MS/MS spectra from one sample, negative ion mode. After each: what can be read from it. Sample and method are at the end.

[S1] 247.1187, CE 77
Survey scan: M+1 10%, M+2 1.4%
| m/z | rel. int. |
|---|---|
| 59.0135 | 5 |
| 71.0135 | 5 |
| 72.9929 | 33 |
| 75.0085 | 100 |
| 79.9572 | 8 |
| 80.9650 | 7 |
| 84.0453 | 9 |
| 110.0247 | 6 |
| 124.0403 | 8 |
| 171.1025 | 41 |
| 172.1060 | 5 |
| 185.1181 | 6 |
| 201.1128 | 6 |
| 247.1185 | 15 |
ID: Composition C11H19O6-; not identified further. RT = 666 s.
Annotated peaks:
- m/z 59.0135 C2H3O2-
- m/z 71.0135 C3H3O2-
- m/z 72.9929 C2HO3-
- m/z 75.0085 C2H3O3-
- m/z 171.1025 C9H15O3- (loss of C2H4O3)
- m/z 185.1181 C10H17O3- (loss of CH2O3)
- m/z 201.1128 C10H17O4- (loss of CH2O2)
- m/z 247.1185 C11H19O6- (precursor)

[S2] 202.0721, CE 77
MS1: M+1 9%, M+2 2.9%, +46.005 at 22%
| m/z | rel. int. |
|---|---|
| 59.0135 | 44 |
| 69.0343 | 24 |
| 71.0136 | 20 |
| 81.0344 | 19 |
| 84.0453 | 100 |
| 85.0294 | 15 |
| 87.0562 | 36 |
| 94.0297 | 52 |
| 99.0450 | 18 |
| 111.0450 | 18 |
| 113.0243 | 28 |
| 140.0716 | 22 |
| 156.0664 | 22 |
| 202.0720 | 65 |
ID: Composition C8H12NO5-; not identified further. RT = 651 s.
Annotated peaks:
- m/z 59.0135 C2H3O2-
- m/z 69.0343 C4H5O-
- m/z 71.0136 C3H3O2-
- m/z 81.0344 C5H5O-
- m/z 84.0453 C4H6NO-
- m/z 85.0294 C4H5O2-
- m/z 94.0297 C5H4NO-
- m/z 99.0450 C5H7O2-
- m/z 111.0450 C6H7O2- (loss of C2H5NO3)
- m/z 113.0243 C5H5O3- (loss of C3H7NO2)
- m/z 140.0716 C7H10NO2- (loss of CH2O3)
- m/z 156.0664 C7H10NO3- (loss of CH2O2)
- m/z 202.0720 C8H12NO5- (precursor)

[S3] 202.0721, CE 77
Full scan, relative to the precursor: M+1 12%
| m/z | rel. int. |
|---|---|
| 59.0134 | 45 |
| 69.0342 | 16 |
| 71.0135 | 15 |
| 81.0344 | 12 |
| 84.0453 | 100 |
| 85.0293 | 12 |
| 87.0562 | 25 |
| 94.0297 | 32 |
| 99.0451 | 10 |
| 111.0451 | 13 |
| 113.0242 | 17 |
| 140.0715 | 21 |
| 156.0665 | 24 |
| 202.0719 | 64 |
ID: Composition C8H12NO5-; not identified further. RT = 650 s.
Annotated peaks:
- m/z 59.0134 C2H3O2-
- m/z 69.0342 C4H5O-
- m/z 71.0135 C3H3O2-
- m/z 81.0344 C5H5O-
- m/z 84.0453 C4H6NO-
- m/z 85.0293 C4H5O2-
- m/z 94.0297 C5H4NO-
- m/z 99.0451 C5H7O2-
- m/z 111.0451 C6H7O2- (loss of C2H5NO3)
- m/z 113.0242 C5H5O3- (loss of C3H7NO2)
- m/z 140.0715 C7H10NO2- (loss of CH2O3)
- m/z 156.0665 C7H10NO3- (loss of CH2O2)
- m/z 202.0719 C8H12NO5- (precursor)

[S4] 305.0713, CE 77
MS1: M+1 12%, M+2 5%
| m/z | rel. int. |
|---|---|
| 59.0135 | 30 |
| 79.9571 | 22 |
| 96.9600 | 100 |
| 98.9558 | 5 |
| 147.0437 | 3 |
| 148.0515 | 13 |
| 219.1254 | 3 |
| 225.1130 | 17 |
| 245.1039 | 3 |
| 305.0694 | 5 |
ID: Likely formula C12H18O7S ([M-H]-, ion C12H17O7S-). RT = 659 s.
Possible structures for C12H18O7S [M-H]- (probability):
- Sulfo jasmonate, O=C(O)CC1CCC(=O)C1CC=CCCOS(=O)(=O)O, p=30%
- CC(C=CCC1C(=O)CCC1CC(=O)O)OS(=O)(=O)O, p=7%
- something else, p=63%
Annotated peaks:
- m/z 59.0135 C2H3O2-
- m/z 96.9600 HO4S-
- m/z 225.1130 C12H17O4- (loss of SO3)
- m/z 305.0694 C12H17O7S- (precursor)

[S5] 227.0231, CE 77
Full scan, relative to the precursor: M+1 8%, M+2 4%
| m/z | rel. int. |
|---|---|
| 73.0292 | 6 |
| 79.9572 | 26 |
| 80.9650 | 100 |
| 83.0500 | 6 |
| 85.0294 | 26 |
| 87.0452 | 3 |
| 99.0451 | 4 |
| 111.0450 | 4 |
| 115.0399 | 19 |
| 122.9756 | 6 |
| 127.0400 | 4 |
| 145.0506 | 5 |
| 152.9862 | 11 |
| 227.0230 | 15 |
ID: Composition C6H11O7S-; not identified further. RT = 670 s.
Annotated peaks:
- m/z 73.0292 C3H5O2-
- m/z 80.9650 HO3S-
- m/z 83.0500 C5H7O-
- m/z 85.0294 C4H5O2-
- m/z 99.0451 C5H7O2-
- m/z 115.0399 C5H7O3-
- m/z 122.9756 C2H3O4S-
- m/z 127.0400 C6H7O3- (loss of H4O4S)
- m/z 145.0506 C6H9O4- (loss of H2O3S)
- m/z 152.9862 C3H5O5S- (loss of C3H6O2)
- m/z 227.0230 C6H11O7S- (precursor)

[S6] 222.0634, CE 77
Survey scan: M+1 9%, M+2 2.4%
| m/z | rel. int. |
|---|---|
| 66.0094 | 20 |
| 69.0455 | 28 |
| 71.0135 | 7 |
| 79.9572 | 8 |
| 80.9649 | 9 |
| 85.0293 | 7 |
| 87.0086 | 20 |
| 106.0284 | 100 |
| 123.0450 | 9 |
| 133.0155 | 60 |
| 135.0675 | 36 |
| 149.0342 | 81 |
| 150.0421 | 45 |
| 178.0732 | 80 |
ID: Likely formula C8H9N5O3 ([M-H]-, ion C8H8N5O3-). Class: Carboxylic acids and derivatives. RT = 663 s.
Possible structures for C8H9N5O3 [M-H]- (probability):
- 2-[(6-oxo-1,7-dihydropurin-2-yl)amino]propanoic acid, CC(Nc1nc2nc[nH]c2c(=O)[nH]1)C(=O)O, p=40%
- CC(Nc1nc(O)nc2[nH]cnc12)C(=O)O (in silico), p=3%
- something else, p=57%
Annotated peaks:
- m/z 69.0455 C3H5N2-
- m/z 71.0135 C3H3O2-
- m/z 85.0293 C4H5O2-
- m/z 87.0086 C3H3O3-
- m/z 106.0284 C4H2N4-•
- m/z 135.0675 C6H7N4- (loss of C2HNO3)
- m/z 149.0342 C5H3N5O-•
- m/z 150.0421 C5H4N5O- (loss of C3H4O2)
- m/z 178.0732 C7H8N5O- (loss of CO2)

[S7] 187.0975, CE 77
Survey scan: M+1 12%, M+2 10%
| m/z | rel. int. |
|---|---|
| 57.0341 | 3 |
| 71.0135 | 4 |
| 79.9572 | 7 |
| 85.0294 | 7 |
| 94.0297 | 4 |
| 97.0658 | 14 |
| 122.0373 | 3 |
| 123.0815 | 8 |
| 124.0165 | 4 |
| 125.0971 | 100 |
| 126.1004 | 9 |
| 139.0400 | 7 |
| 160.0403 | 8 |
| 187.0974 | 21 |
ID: Tentative: Azelaic acid (C9H16O4, [M-H]-), O=C(O)CCCCCCCC(=O)O, or a close isomer. Shorthand FA 9:1;O2. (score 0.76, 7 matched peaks). RT = 655 s.
Annotated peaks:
- m/z 57.0341 C3H5O-
- m/z 97.0658 C6H9O- (loss of C3H6O3)
- m/z 123.0815 C8H11O- (loss of CH2O2 + H2O)
- m/z 125.0971 C8H13O- (loss of CH2O3)
- m/z 187.0974 C9H15O4- (precursor)

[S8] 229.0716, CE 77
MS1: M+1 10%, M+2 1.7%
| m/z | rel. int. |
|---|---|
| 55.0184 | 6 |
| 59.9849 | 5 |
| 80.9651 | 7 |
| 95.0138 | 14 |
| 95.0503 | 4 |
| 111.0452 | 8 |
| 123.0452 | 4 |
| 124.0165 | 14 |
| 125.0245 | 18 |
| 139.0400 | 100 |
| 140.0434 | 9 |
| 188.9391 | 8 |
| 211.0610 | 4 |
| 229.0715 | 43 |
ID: Likely formula C10H14O6 ([M-H]-, ion C10H13O6-). RT = 674 s.
Annotated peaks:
- m/z 55.0184 C3H3O-
- m/z 95.0138 C5H3O2-
- m/z 95.0503 C6H7O-
- m/z 111.0452 C6H7O2-
- m/z 123.0452 C7H7O2-
- m/z 124.0165 C6H4O3-•
- m/z 125.0245 C6H5O3-
- m/z 139.0400 C7H7O3- (loss of C3H6O3)
- m/z 211.0610 C10H11O5- (loss of H2O)
- m/z 229.0715 C10H13O6- (precursor)

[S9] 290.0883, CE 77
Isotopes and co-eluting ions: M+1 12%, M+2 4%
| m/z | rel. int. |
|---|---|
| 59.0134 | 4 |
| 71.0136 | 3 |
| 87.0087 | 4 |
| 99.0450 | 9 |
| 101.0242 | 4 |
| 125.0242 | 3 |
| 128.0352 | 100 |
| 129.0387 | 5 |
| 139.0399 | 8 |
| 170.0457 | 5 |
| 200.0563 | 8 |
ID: Likely formula C11H17NO8 ([M-H]-, ion C11H16NO8-). RT = 677 s.
Possible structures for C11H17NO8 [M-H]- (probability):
- N-Fructosyl pyroglutamate, O=C(O)C1CCC(=O)N1CC1(O)OC(CO)C(O)C1O, p=30%
- O=C(O)C1CCC(=O)N1CC1(O)OCC(O)C(O)C1O, p=17%
- O=C(CN1C(=O)CCC1C(=O)O)C(O)C(O)C(O)CO, p=5%
- something else, p=48%
Annotated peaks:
- m/z 99.0450 C5H7O2-
- m/z 101.0242 C4H5O3-
- m/z 128.0352 C5H6NO3-
- m/z 139.0399 C7H7O3-
- m/z 170.0457 C7H8NO4-
- m/z 200.0563 C8H10NO5- (loss of C3H6O3)

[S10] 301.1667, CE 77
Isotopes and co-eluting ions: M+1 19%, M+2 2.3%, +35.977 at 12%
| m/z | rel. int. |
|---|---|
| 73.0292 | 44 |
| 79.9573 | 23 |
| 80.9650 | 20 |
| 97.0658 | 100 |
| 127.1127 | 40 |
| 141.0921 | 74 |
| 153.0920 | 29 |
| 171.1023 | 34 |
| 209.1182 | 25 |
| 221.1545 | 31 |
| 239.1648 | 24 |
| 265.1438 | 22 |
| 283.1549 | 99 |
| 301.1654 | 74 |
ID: Likely formula C15H26O6 ([M-H]-, ion C15H25O6-). RT = 652 s.
Annotated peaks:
- m/z 73.0292 C3H5O2-
- m/z 97.0658 C6H9O-
- m/z 127.1127 C8H15O-
- m/z 141.0921 C8H13O2-
- m/z 153.0920 C9H13O2-
- m/z 171.1023 C9H15O3-
- m/z 209.1182 C12H17O3- (loss of C3H8O3)
- m/z 221.1545 C14H21O2- (loss of CH4O4)
- m/z 239.1648 C14H23O3- (loss of CH2O3)
- m/z 265.1438 C15H21O4- (loss of 2 H2O)
- m/z 283.1549 C15H23O5- (loss of H2O)
- m/z 301.1654 C15H25O6- (precursor)

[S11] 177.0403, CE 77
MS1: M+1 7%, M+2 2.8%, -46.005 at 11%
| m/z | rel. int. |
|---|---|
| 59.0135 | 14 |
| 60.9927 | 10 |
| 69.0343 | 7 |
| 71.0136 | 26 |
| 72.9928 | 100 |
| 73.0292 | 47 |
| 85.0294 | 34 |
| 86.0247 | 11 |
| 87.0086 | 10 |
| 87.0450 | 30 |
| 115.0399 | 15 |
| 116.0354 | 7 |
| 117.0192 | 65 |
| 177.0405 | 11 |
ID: Composition C6H9O6-; not identified further. RT = 665 s.
Annotated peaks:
- m/z 59.0135 C2H3O2-
- m/z 60.9927 CHO3-
- m/z 69.0343 C4H5O-
- m/z 71.0136 C3H3O2-
- m/z 72.9928 C2HO3-
- m/z 73.0292 C3H5O2-
- m/z 85.0294 C4H5O2- (loss of C2H4O4)
- m/z 87.0086 C3H3O3- (loss of C3H6O3)
- m/z 87.0450 C4H7O2- (loss of C2H2O4)
- m/z 115.0399 C5H7O3- (loss of CH2O3)
- m/z 117.0192 C4H5O4- (loss of C2H4O2)
- m/z 177.0405 C6H9O6- (precursor)

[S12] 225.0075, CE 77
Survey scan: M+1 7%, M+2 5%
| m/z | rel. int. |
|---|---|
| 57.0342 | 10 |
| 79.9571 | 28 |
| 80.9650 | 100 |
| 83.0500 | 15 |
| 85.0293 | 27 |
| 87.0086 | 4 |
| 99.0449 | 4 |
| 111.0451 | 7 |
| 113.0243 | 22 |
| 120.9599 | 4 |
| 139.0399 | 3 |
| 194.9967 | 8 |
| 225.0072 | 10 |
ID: Likely formula C6H10O7S ([M-H]-, ion C6H9O7S-). RT = 670 s.
Annotated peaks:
- m/z 57.0342 C3H5O-
- m/z 80.9650 HO3S-
- m/z 83.0500 C5H7O-
- m/z 85.0293 C4H5O2-
- m/z 99.0449 C5H7O2-
- m/z 111.0451 C6H7O2-
- m/z 113.0243 C5H5O3-
- m/z 120.9599 C2HO4S-
- m/z 194.9967 C5H7O6S- (loss of CH2O)
- m/z 225.0072 C6H9O7S- (precursor)

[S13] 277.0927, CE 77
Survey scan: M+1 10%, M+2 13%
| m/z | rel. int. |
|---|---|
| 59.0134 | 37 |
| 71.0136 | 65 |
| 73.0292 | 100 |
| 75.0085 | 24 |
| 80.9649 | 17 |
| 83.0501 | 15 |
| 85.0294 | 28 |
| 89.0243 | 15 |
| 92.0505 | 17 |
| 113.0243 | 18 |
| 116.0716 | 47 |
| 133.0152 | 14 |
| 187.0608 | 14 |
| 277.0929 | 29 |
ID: Composition C11H17O8-; not identified further. RT = 651 s.
Annotated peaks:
- m/z 59.0134 C2H3O2-
- m/z 71.0136 C3H3O2-
- m/z 73.0292 C3H5O2-
- m/z 75.0085 C2H3O3-
- m/z 83.0501 C5H7O-
- m/z 85.0294 C4H5O2-
- m/z 89.0243 C3H5O3-
- m/z 113.0243 C5H5O3-
- m/z 187.0608 C8H11O5- (loss of C3H6O3)
- m/z 277.0929 C11H17O8- (precursor)

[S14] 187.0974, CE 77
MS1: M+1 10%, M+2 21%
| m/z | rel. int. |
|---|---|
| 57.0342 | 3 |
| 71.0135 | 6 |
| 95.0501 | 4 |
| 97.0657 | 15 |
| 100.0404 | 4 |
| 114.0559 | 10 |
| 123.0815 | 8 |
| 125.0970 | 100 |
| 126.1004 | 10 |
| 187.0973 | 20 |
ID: [M-H]-, C9H16O4, O=C(O)CCCCCCCC(=O)O, Azelaic acid [level 2] In shorthand, FA 9:1;O2. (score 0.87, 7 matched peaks). RT = 676 s.
Annotated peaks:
- m/z 57.0342 C3H5O-
- m/z 97.0657 C6H9O- (loss of C3H6O3)
- m/z 123.0815 C8H11O- (loss of CH2O2 + H2O)
- m/z 125.0970 C8H13O- (loss of CH2O3)
- m/z 187.0973 C9H15O4- (precursor)

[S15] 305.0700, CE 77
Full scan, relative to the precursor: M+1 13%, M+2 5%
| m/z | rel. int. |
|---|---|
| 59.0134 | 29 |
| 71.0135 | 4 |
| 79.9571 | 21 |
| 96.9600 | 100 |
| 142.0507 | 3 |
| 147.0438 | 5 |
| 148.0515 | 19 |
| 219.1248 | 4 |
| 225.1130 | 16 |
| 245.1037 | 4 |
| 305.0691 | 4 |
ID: Likely formula C12H18O7S ([M-H]-, ion C12H17O7S-). RT = 663 s.
Possible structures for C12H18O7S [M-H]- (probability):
- Sulfo jasmonate, O=C(O)CC1CCC(=O)C1CC=CCCOS(=O)(=O)O, p=30%
- CC(C=CCC1C(=O)CCC1CC(=O)O)OS(=O)(=O)O, p=7%
- something else, p=63%
Annotated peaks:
- m/z 59.0134 C2H3O2-
- m/z 96.9600 HO4S-
- m/z 225.1130 C12H17O4- (loss of SO3)
- m/z 305.0691 C12H17O7S- (precursor)

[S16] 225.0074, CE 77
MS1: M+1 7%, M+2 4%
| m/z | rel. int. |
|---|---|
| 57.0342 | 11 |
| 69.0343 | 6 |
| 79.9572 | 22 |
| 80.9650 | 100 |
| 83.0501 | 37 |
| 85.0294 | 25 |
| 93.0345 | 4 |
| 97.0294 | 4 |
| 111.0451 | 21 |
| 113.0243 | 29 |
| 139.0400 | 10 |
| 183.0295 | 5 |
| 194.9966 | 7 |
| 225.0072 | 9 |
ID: Likely formula C6H10O7S ([M-H]-, ion C6H9O7S-). RT = 655 s.
Annotated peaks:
- m/z 57.0342 C3H5O-
- m/z 69.0343 C4H5O-
- m/z 80.9650 HO3S-
- m/z 83.0501 C5H7O-
- m/z 85.0294 C4H5O2-
- m/z 93.0345 C6H5O-
- m/z 97.0294 C5H5O2-
- m/z 111.0451 C6H7O2-
- m/z 113.0243 C5H5O3-
- m/z 194.9966 C5H7O6S- (loss of CH2O)
- m/z 225.0072 C6H9O7S- (precursor)

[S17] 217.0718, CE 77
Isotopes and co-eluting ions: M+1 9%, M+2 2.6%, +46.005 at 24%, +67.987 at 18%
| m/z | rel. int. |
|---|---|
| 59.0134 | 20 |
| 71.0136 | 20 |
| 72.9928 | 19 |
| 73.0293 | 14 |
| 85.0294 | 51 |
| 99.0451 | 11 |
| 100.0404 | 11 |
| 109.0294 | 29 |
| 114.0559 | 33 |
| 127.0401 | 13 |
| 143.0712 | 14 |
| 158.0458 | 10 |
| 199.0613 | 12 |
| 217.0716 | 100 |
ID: Likely formula C9H14O6 ([M-H]-, ion C9H13O6-). RT = 674 s.
Annotated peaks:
- m/z 59.0134 C2H3O2-
- m/z 71.0136 C3H3O2-
- m/z 72.9928 C2HO3-
- m/z 73.0293 C3H5O2-
- m/z 85.0294 C4H5O2-
- m/z 99.0451 C5H7O2-
- m/z 109.0294 C6H5O2-
- m/z 127.0401 C6H7O3- (loss of C3H6O3)
- m/z 143.0712 C7H11O3- (loss of C2H2O3)
- m/z 199.0613 C9H11O5- (loss of H2O)
- m/z 217.0716 C9H13O6- (precursor)

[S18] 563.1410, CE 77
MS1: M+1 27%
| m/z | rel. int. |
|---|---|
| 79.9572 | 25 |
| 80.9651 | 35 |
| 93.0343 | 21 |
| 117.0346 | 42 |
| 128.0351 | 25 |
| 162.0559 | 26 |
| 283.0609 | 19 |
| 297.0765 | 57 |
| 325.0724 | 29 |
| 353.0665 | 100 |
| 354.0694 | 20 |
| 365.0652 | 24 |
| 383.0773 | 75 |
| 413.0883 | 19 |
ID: C26H28O14, [M-H]-: Schaftoside or an isomer (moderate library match). O=c1cc(-c2ccc(O)cc2)oc2c(C3OCC(O)C(O)C3O)c(O)c(C3OC(CO)C(O)C(O)C3O)c(O)c12 Could also be Isoschaftoside (O=c1cc(-c2ccc(O)cc2)oc2c(C3OC(CO)C(O)C(O)C3O)c(O)c(C3OCC(O)C(O)C3O)c(O)c12). RT = 653 s.
Annotated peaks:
- m/z 93.0343 C6H5O-
- m/z 117.0346 C8H5O-
- m/z 283.0609 C16H11O5-
- m/z 297.0765 C17H13O5-
- m/z 325.0724 C18H13O6-
- m/z 353.0665 C19H13O7-
- m/z 365.0652 C20H13O7-
- m/z 383.0773 C20H15O8-
- m/z 413.0883 C21H17O9-

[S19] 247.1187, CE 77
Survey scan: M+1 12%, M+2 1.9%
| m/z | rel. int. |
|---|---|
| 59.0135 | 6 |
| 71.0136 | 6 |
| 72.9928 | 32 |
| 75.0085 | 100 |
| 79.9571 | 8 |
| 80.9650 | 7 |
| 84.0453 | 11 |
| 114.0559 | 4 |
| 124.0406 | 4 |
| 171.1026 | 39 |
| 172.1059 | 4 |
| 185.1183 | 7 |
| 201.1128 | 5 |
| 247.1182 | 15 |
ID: Composition C11H19O6-; not identified further. RT = 681 s.
Annotated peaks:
- m/z 59.0135 C2H3O2-
- m/z 71.0136 C3H3O2-
- m/z 72.9928 C2HO3-
- m/z 75.0085 C2H3O3-
- m/z 171.1026 C9H15O3- (loss of C2H4O3)
- m/z 185.1183 C10H17O3- (loss of CH2O3)
- m/z 201.1128 C10H17O4- (loss of CH2O2)
- m/z 247.1182 C11H19O6- (precursor)

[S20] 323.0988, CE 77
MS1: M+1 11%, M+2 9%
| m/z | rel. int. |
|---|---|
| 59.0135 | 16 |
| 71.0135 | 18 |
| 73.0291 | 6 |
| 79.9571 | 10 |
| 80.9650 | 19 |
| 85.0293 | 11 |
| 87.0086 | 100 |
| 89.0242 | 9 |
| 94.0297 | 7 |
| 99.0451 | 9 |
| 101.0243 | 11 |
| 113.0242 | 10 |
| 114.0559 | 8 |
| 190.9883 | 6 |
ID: Likely formula C12H20O10 ([M-H]-, ion C12H19O10-). RT = 648 s.
Annotated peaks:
- m/z 59.0135 C2H3O2-
- m/z 71.0135 C3H3O2-
- m/z 73.0291 C3H5O2-
- m/z 85.0293 C4H5O2-
- m/z 87.0086 C3H3O3-
- m/z 89.0242 C3H5O3-
- m/z 99.0451 C5H7O2-
- m/z 101.0243 C4H5O3-
- m/z 113.0242 C5H5O3-

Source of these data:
Study organism: Mus musculus
MS platform: Thermo Q Exactive Orbitrap
Run details: chromatography: HILIC; Merck SeQuant ZIC-pHILIC (150 x 2.1mm,5um); material: Feces
Dataset: Human to mouse microbiota transfer model demonstrates disease-modifying effects of the short-chain fatty acid biotherapy modified microbiota
Repository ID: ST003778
